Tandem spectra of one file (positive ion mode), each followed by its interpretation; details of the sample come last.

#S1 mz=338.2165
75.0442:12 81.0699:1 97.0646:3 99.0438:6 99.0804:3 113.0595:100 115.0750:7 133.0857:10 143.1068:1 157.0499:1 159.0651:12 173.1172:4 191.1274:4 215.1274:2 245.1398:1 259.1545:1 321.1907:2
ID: Peaks explained: 159.0651 C7H11O4+, 113.0595 C6H9O2+, 75.0442 C3H7O2+. Ion C15H32NO7+, likely [M+NH4]+ of C15H28O7; structure open. Confidence 0.96. Eluted at 2.8 min.

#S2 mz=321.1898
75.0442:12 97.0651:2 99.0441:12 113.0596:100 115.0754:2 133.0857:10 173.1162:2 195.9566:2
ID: Ion C15H29O7+, likely [M+H]+ of C15H28O7; structure open. Confidence 0.78. Eluted at 2.8 min.
Ranked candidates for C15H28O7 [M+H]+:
- C=CCOCC(O)COCC(O)COCC(O)COCC=C, p=0.19
- C=CC(=O)OC(C)COCC(COCC(C)O)OCC(C)O, p=0.06
- 1,3-bis[(2,2-dimethyl-1,3-dioxan-5-yl)oxy]propan-2-ol, CC1(C)OCC(OCC(O)COC2COC(C)(C)OC2)CO1, p=0.04
- C=CCOCC(O)COCC(COCC=C)OCC(O)CO, p=0.04
- 1,3-bis[(2,2-dimethyl-1,3-dioxolan-4-yl)methoxy]propan-2-ol, CC1(C)OCC(COCC(O)COCC2COC(C)(C)O2)O1, p=0.03
- not listed, p=0.64

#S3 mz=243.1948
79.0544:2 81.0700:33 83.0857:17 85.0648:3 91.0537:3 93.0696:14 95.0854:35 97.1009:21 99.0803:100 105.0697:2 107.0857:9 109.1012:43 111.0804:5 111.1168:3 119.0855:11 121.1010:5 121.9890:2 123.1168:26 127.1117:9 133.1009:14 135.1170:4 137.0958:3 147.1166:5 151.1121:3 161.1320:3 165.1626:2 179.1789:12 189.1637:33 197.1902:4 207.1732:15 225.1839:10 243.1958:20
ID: Peaks explained: 109.1012 C8H13+, 99.0803 C6H11O+, 95.0854 C7H11+. Level 3: related to FA 18:2;O, with -C4H6 (-54.0470 Da). That gives C14H26O3 ([M+H]+). Treat the relationship as a lead only. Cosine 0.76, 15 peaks. Eluted at 4.6 min.

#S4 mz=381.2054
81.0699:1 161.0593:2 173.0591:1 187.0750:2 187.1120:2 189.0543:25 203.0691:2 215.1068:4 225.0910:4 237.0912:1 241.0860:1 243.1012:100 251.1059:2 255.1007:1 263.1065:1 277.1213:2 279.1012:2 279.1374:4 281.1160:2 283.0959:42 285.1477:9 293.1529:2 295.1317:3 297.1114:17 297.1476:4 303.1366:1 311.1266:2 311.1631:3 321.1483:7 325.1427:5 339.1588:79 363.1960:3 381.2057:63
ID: Fragments: 339.1588 C21H23O4+, 243.1012 C15H15O3+. Composition C24H29O4+; not identified further. Class: Coumarins and derivatives. Confidence 0.94. Eluted at 5.0 min.

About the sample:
Species: Homo sapiens
Acquired on: Q Exactive
Sample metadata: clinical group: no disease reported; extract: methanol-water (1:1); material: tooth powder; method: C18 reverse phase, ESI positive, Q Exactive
Title: phase2 1000 teeth
Keywords: Teeth, Stains
